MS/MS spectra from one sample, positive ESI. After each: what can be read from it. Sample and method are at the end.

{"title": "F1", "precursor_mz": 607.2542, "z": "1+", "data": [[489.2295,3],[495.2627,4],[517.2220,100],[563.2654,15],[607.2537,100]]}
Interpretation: Ion C35H35N4O6+, likely [M+H]+ of C35H34N4O6; structure open. Class: Tetrapyrroles and derivatives. Eluted at 20.2 min.
Assigned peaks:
  495.2627: C32H35N2O3+
  517.2220: C32H29N4O3+ loss of C3H6O3
  563.2654: C34H35N4O4+ loss of CO2
  607.2537: precursor

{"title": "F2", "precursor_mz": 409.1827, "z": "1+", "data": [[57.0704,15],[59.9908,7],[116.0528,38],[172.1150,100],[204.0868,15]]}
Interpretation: No confident match or formula. Eluted at 20.2 min.

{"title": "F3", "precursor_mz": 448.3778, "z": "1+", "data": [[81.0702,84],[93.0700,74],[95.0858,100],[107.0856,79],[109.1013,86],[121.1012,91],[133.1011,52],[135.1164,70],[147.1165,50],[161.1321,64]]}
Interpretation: Ion C28H50NO3+, likely [M+NH4]+ of C28H46O3; structure open. Eluted at 19.9 min.
Assigned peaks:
  81.0702: C6H9+
  93.0700: C7H9+
  95.0858: C7H11+
  107.0856: C8H11+
  109.1013: C8H13+
  121.1012: C9H13+
  133.1011: C10H13+
  135.1164: C10H15+
  147.1165: C11H15+
  161.1321: C12H17+

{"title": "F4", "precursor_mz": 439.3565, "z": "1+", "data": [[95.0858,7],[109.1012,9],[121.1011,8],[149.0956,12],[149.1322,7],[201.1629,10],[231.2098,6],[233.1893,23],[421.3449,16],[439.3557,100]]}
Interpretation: Ion formula C30H47O2+; adduct and structure open. Eluted at 20.3 min.
Assigned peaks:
  95.0858: C7H11+
  109.1012: C8H13+
  121.1011: C9H13+
  149.0956: C10H13O+
  149.1322: C11H17+
  201.1629: C15H21+
  231.2098: C17H27+
  233.1893: C16H25O+
  421.3449: C30H45O+ loss of H2O
  439.3557: precursor

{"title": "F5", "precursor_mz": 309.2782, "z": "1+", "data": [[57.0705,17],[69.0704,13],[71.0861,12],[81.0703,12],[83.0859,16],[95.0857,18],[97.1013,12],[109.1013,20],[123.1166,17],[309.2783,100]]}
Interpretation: Ion formula C20H37O2+; adduct and structure open. Eluted at 20.3 min.
Assigned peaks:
  57.0705: C4H9+
  69.0704: C5H9+
  71.0861: C5H11+
  81.0703: C6H9+
  83.0859: C6H11+
  95.0857: C7H11+
  97.1013: C7H13+
  109.1013: C8H13+
  123.1166: C9H15+
  309.2783: precursor

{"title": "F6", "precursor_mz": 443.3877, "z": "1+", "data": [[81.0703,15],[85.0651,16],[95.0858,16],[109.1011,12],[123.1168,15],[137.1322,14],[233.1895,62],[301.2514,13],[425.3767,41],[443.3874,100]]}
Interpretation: Ion formula C30H51O2+; adduct and structure open. Eluted at 20.4 min.
Assigned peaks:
  81.0703: C6H9+
  85.0651: C5H9O+
  95.0858: C7H11+
  109.1011: C8H13+
  123.1168: C9H15+
  137.1322: C10H17+
  233.1895: C16H25O+
  301.2514: C21H33O+
  425.3767: C30H49O+ loss of H2O
  443.3874: precursor

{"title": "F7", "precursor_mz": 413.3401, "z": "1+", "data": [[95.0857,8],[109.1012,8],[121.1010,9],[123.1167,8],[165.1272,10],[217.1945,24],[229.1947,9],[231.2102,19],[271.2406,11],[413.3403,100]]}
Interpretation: Ion formula C28H45O2+; adduct and structure open. Eluted at 19.6 min.
Assigned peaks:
  95.0857: C7H11+
  109.1012: C8H13+
  121.1010: C9H13+
  123.1167: C9H15+
  165.1272: C11H17O+
  217.1945: C16H25+
  229.1947: C17H25+
  231.2102: C17H27+
  271.2406: C20H31+
  413.3403: precursor

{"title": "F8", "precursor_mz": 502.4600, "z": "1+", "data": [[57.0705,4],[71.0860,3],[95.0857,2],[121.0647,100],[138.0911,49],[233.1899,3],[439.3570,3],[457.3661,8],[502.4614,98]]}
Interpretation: N-[2-(4-hydroxyphenyl)ethyl]pentacosanamide, C33H59NO2, [M+H]+, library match (level 2). SMILES CCCCCCCCCCCCCCCCCCCCCCCCC(=O)NCCc1ccc(O)cc1 Chain isomers are possible. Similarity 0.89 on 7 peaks. Eluted at 19.9 min.
Assigned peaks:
  57.0705: C4H9+
  71.0860: C5H11+
  95.0857: C7H11+
  121.0647: C8H9O+
  138.0911: C8H12NO+
  502.4614: precursor

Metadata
Species: Solanum cladotrichum
Mass spectrometer: Q Exactive Plus
Preparation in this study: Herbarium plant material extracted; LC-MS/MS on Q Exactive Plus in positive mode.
Material: herbarium plant specimen
Method: positive mode, Q Exactive Plus
Data set: RFA Herbarium Solanum samples 2018
Tags: Solanum, Herbarium
Repository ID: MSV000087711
